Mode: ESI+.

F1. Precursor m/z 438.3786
89.059 | 1000
133.086 | 801
239.149 | 569 "C10H23O6+ loss of C13H29N"
102.128 | 292
355.248 | 211
257.859 | 184
57.070 | 166 "C4H9+"
Composition C23H52NO6+; not identified further. Estimated probability 0.96. tR 213 s. CE 30.

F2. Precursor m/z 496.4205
89.059 | 1000
133.086 | 793
283.176 | 516
177.113 | 317
88.112 | 269
355.284 | 231
72.081 | 177
75.043 | 172 "C3H7O2+"
359.056 | 168
327.294 | 163
Composition C26H58NO7+; not identified further. Estimated probability 0.92. tR 218 s. CE 30.

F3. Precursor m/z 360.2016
88.112 | 1000 "C5H14N+"
77.892 | 569
97.064 | 515 "C6H9O+"
179.989 | 444
Composition C17H30NO7+; not identified further. Another ion of the same compound would help confirm this. Estimated probability 0.92. tR 217 s. CE 30.

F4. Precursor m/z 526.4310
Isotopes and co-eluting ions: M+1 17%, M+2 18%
133.086 | 1000
89.059 | 936
327.201 | 229 "C14H31O8+ loss of C13H29N"
177.112 | 204
88.112 | 200
123.117 | 117 "C9H15+"
102.091 | 94
239.149 | 78 "C10H23O6+"
102.916 | 75
368.145 | 73
376.872 | 70
Ion C27H60NO8+, likely [M+NH4]+ of C27H56O8; structure open. Estimated probability 0.96. tR 216 s. CE 30.
Chance of each structure for C27H56O8 [M+NH4]+: CCCCCCCCCCCCCOCCOCCOCCOCCOCCOCCOCCO 0.19 | CCCCCCCCCCCC(C)OCCOCCOCCOCCOCCOCCOCCO (in silico) 0.10 | not listed 0.71

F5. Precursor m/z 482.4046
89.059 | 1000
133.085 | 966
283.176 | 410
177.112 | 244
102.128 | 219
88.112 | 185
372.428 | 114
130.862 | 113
Composition C25H56NO7+; not identified further. Estimated probability 0.98. tR 214 s. CE 30.

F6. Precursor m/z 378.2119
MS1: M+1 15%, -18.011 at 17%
99.044 | 1000 "C5H7O2+"
97.065 | 659 "C6H9O+"
115.075 | 652 "C6H11O2+"
123.080 | 542 "C8H11O+"
57.034 | 528 "C3H5O+"
113.060 | 467 "C6H9O2+"
59.049 | 455 "C3H7O+"
145.924 | 374
111.080 | 373 "C7H11O+"
69.070 | 372 "C5H9+"
Ion C17H32NO8+, likely [M+NH4]+ of C17H28O8; structure open. Estimated probability 0.88. tR 214 s. CE 30.
Chance of each structure for C17H28O8 [M+NH4]+: C(OCC(COCC1CO1)(COCC1CO1)COCC1CO1)C1CO1 0.28 | CCC(=O)OCC(COC(=O)CC)(COC(=O)CC)COC(=O)CC 0.05 | not listed 0.67

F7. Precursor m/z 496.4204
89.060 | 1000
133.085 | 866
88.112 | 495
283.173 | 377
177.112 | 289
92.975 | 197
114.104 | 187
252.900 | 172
Composition C26H58NO7+; not identified further. Estimated probability 0.92. tR 210 s. CE 30.

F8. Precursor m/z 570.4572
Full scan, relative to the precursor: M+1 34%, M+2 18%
89.059 | 1000 "C4H9O2+"
133.086 | 886 "C6H13O3+"
177.113 | 275 "C8H17O4+"
371.227 | 154 "C16H35O9+ loss of C13H29N"
88.112 | 148
277.925 | 68
175.937 | 63
Ion C29H64NO9+, likely [M+NH4]+ of C29H60O9; structure open. Estimated probability 0.94. tR 215 s. CE 30.
Chance of each structure for C29H60O9 [M+NH4]+: CCCCCCCCCCCC(C)OCCOCCOCCOCCOCCOCCOCCOCCO 0.26 | CCCCCCCCCCCCCOCCOCCOCCOCCOCCOCCOCCOCCO 0.14 | CCCCCCCCCCC(CC)OCCOCCOCCOCCOCCOCCOCCOCCO (in silico) 0.04 | CCCCCCC(CCCCCC)OCCOCCOCCOCCOCCOCCOCCOCCO (in silico) 0.03 | not listed 0.53

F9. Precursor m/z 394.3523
195.123 | 1000 "C8H19O5+ loss of C13H29N"
89.060 | 941
133.086 | 575
109.101 | 320 "C8H13+"
69.906 | 265
341.402 | 261
177.849 | 254
Ion C21H48NO5+, likely [M+NH4]+ of C21H44O5; structure open. Class: Organooxygen compounds. Estimated probability 0.92. tR 215 s. CE 30.
Chance of each structure for C21H44O5 [M+NH4]+: 2-[2-[2-(2-tridecoxyethoxy)ethoxy]ethoxy]ethanol, CCCCCCCCCCCCCOCCOCCOCCOCCO 0.16 | CCCCCCCCCCCC(C)OCCOCCOCCOCCO (in silico) 0.03 | not listed 0.81

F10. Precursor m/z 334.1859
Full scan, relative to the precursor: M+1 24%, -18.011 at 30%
97.065 | 1000 "C6H9O+"
113.060 | 708 "C6H9O2+"
101.060 | 544 "C5H9O2+"
131.070 | 480 "C6H11O3+"
59.049 | 421 "C3H7O+"
115.075 | 416 "C6H11O2+"
95.085 | 316 "C7H11+"
169.086 | 299 "C9H13O3+ loss of C6H15NO4"
57.070 | 287 "C4H9+"
99.043 | 284 "C5H7O2+"
61.071 | 283
57.033 | 241 "C3H5O+"
Composition C15H28NO7+; not identified further. Estimated probability 0.97. tR 211 s. CE 30.

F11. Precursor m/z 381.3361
109.101 | 1000 "C8H13+"
151.148 | 749 "C11H19+"
69.070 | 694 "C5H9+"
123.116 | 670 "C9H15+"
97.101 | 631 "C7H13+"
66.073 | 538
66.018 | 492
Composition C24H45O3+; not identified further. Estimated probability 0.91. tR 213 s. CE 30.

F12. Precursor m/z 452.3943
89.060 | 1000
133.086 | 920
239.149 | 716 "C10H23O6+"
102.127 | 347
67.944 | 303
236.954 | 253
320.755 | 247
52.040 | 226
Composition C24H54NO6+; not identified further. Estimated probability 0.99. tR 216 s. CE 30.

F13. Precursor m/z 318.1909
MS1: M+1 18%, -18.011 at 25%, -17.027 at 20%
99.044 | 1000 "C5H7O2+"
101.060 | 585 "C5H9O2+"
113.060 | 523 "C6H9O2+"
97.065 | 520 "C6H9O+"
169.085 | 364 "C9H13O3+ loss of C6H15NO3"
Composition C15H28NO6+; not identified further. Estimated probability 0.98. tR 216 s. CE 30.

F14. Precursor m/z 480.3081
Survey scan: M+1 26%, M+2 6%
339.289 | 1000 "C21H39O3+ loss of C2H8NO4P"
62.060 | 139 "C2H8NO+"
88.112 | 128 "C5H14N+"
308.294 | 61 "C20H38NO+ loss of C3H9O6P"
415.897 | 51
[M+H]+ of LPE 18:1, C23H46NO7P (rule-based lipid annotation). tR 211 s. CE 30.

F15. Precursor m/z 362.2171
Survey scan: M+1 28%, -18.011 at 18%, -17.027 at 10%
99.044 | 1000 "C5H7O2+"
113.060 | 597 "C6H9O2+"
115.075 | 570 "C6H11O2+"
101.060 | 549 "C5H9O2+"
97.065 | 542 "C6H9O+"
213.887 | 443
308.354 | 363
103.932 | 339
Composition C17H32NO7+; not identified further. Estimated probability 0.97. tR 213 s. CE 30.
Chance of each structure for C17H28O7 [M+NH4]+: [6-oxo-6-(2-prop-2-enoyloxyethoxy)hexyl] 6-hydroxyhexanoate, C=CC(=O)OCCOC(=O)CCCCCOC(=O)CCCCCO 0.11 | C=CC(=O)OCCCOC(C1COC(C)(C)O1)C1COC(C)(C)O1 0.04 | not listed 0.85

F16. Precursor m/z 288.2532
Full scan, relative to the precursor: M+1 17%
106.086 | 1000 "C4H12NO2+ loss of C12H22O"
88.076 | 543 "C4H10NO+"
227.202 | 221
113.060 | 135 "C6H9O2+ loss of C10H25NO"
63.916 | 97
51.942 | 94
Lauryl diethanolamide, CCCCCCCCCCCC(=O)N(CCO)CCO or a close isomer (C16H33NO3, [M+H]+). Estimated probability 0.98. tR 218 s. CE 30.
Chance of each structure for C16H33NO3 [M+H]+: Lauryl diethanolamide, CCCCCCCCCCCC(=O)N(CCO)CCO 0.16 | not listed 0.84

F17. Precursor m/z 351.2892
109.101 | 1000 "C8H13+"
123.117 | 912 "C9H15+"
95.085 | 493 "C7H11+"
111.117 | 455 "C8H15+"
137.133 | 416 "C10H17+"
163.147 | 390 "C12H19+ loss of C10H20O3"
97.100 | 381 "C7H13+"
81.070 | 380 "C6H9+"
341.265 | 350
201.992 | 344
Composition C22H39O3+; not identified further. Estimated probability 0.99. tR 215 s. CE 30.
Chance of each structure for C22H38O3 [M+H]+: 3-[(E)-octadec-1-enyl]oxolane-2,5-dione, CCCCCCCCCCCCCCCCC=CC1CC(=O)OC1=O 0.13 | CC(=O)OCCC(C)CCC1C(C)=CC(O)C2C(C)(C)CCCC12C 0.05 | not listed 0.82

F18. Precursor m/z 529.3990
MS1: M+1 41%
184.073 | 1000 "C9H12O4+•"
104.107 | 637 "C5H14NO+"
529.397 | 247 "precursor"
511.388 | 113 "C32H51N2O3+ loss of H2O"
88.112 | 35
373.288 | 29
266.248 | 26
Level 4: C32H53N2O4+. tR 213 s. CE 30.

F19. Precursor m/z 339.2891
321.279 | 1000 "C21H37O2+ loss of H2O"
339.289 | 888 "precursor"
109.101 | 710 "C8H13+"
121.101 | 603 "C9H13+"
123.117 | 554 "C9H15+"
50.912 | 450
95.085 | 443 "C7H11+"
119.133 | 419
328.076 | 413
Composition C21H39O3+; not identified further. Possibly formed in the source. Estimated probability 0.94. tR 213 s. CE 30.

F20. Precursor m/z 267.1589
109.102 | 1000 "C8H13+ loss of C7H10O4"
169.084 | 794
83.106 | 746
121.101 | 716 "C9H13+ loss of C6H10O4"
Composition C15H23O4+; not identified further. Estimated probability 0.96. tR 215 s. CE 30.

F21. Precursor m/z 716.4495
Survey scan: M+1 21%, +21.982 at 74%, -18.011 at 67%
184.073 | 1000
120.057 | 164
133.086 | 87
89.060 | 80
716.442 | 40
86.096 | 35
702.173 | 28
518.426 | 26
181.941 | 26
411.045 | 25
Unassigned. tR 217 s. CE 30.

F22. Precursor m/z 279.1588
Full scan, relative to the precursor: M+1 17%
149.023 | 1000 "C8H5O3+ loss of C8H18O"
57.070 | 38
213.112 | 16
Composition C16H23O4+; not identified further. Estimated probability 1.00. tR 211 s. CE 30.
Chance of each structure for C16H22O4 [M+H]+: Dibutyl phthalate, CCCCOC(=O)c1ccccc1C(=O)OCCCC 0.32 | Diisobutyl phthalate, CC(C)COC(=O)c1ccccc1C(=O)OCC(C)C 0.08 | Octyl hydrogen phthalate, CCCCCCCCOC(=O)c1ccccc1C(=O)O 0.06 | MEHP, CCCCC(CC)COC(=O)c1ccccc1C(=O)O 0.03 | not listed 0.51

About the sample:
Sample origin: Caenorhabditis elegans
Acquired on: Thermo Orbitrap ID-X Tribrid
Medium: NGM plates with OP50, 51 mM NaCl
Time: day 1 adult
Method: positive mode lipidomics, C18
Genotype: osm-8(dr170) mutant
Material: whole worms (day 1 adults)
Sample metadata: sample source: C.Elegans tissue
Project: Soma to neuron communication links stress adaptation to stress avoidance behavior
